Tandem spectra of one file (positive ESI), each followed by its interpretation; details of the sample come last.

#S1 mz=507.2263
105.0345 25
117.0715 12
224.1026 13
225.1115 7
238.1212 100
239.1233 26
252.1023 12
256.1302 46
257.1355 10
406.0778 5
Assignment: [M+H]+, C32H30N2O4, C(c1ccccc1)C(COC(=O)C(Cc1ccccc1)NC(=O)c1ccccc1)NC(=O)c1ccccc1, Asperphenamate [level 2]. (Carboxylic acids and derivatives). Eluted at 392 s.
Peaks:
m/z 256.1302 C16H18NO2+
m/z 252.1023 C16H14NO2+
m/z 238.1212 C16H16NO+ from *CC(Cc1ccccc1)NC(=O)c1ccccc1
m/z 225.1115 C12H17O4+
m/z 117.0715 C9H9+
m/z 105.0345 C7H5O+ benzoyl

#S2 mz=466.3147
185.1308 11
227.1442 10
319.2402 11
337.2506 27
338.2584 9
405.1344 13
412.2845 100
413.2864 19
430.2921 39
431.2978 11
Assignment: Tentative: glycocholic acid (C26H43NO6, [M+H]+), CC(CCC(=O)NCC(=O)O)C1CCC2C3C(O)CC4CC(O)CCC4(C)C3CC(O)C12C, or a close isomer. Belongs to Lipids and lipid-like molecules > Steroids and steroid derivatives. Eluted at 239 s.
Peaks:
m/z 430.2921 C26H40NO4+ loss of 2 H2O
m/z 412.2845 C26H38NO3+ loss of 3 H2O
m/z 337.2506 C24H33O+ loss of C2H11NO5
m/z 319.2402 C24H31+ loss of C2H13NO6
m/z 227.1442 C16H19O+
m/z 185.1308 C14H17+

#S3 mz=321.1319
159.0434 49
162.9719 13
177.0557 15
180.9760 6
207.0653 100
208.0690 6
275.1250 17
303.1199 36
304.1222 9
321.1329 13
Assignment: Tentative: mycophenolic acid (C17H20O6, [M+H]+), O=C(O)CCC(C)=CCc1c(O)c2c(c(C)c1OC)COC2=O, or a close isomer. Eluted at 258 s.
Peaks:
m/z 321.1329 C17H21O6+ precursor
m/z 303.1199 C17H19O5+ loss of H2O
m/z 275.1250 C16H19O4+ loss of CH2O2
m/z 207.0653 C11H11O4+ loss of C6H10O2
m/z 177.0557 C10H9O3+ loss of C7H12O3
m/z 159.0434 C10H7O2+ loss of C7H14O4

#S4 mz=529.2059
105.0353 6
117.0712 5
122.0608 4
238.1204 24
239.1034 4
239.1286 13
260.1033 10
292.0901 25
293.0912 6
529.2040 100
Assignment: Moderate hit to Asperphenamate, O=C(NC(COC(=O)C(Cc1ccccc1)NC(=O)c1ccccc1)Cc1ccccc1)c1ccccc1; C32H30N2O4 as [M+Na]+. The formula is firmer than the structure. Belongs to Organic acids and derivatives / Carboxylic acids and derivatives. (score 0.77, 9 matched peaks). Eluted at 397 s.
Peaks:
m/z 529.2040 C32H30N2NaO4+ precursor
m/z 260.1033 C16H15NNaO+
m/z 239.1286 C13H19O4+
m/z 122.0608 C7H8NO+
m/z 117.0712 C9H9+

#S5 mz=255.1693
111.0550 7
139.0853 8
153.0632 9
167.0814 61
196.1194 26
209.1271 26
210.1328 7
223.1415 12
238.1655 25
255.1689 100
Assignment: Ion formula probably C13H23N2O3+. Estimated probability 0.62. Eluted at 552 s.
Peaks:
m/z 255.1689 C13H23N2O3+ precursor
m/z 223.1415 C12H19N2O2+ loss of CH4O
m/z 209.1271 C11H17N2O2+ loss of C2H6O
m/z 167.0814 C8H11N2O2+ loss of C5H12O
m/z 139.0853 C7H11N2O+ loss of C6H12O2
m/z 111.0550 C5H7N2O+ loss of C8H16O2
Chance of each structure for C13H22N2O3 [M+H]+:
COc1c(CC(C)C)[nH]c(=O)c(CC(C)C)[n+]1[O-]: 0.18
1-hydroxy-5-methoxy-3,6-bis(2-methylpropyl)pyrazin-2-one, COc1nc(CC(C)C)c(=O)n(O)c1CC(C)C: 0.15
Cc1c(CC(C)C)[n+]([O-])c(O)c(CC(C)C)[n+]1[O-] (in silico): 0.03
none of these: 0.64

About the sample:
Species named by the depositors: Fungi
Mass spectrometer: maXis
Study design: A collection of fungal isolates from varied environments profiled by LC-MS on a maXis instrument for the GNPS platform.
Method: maXis
Study: Fungi Collection
MassIVE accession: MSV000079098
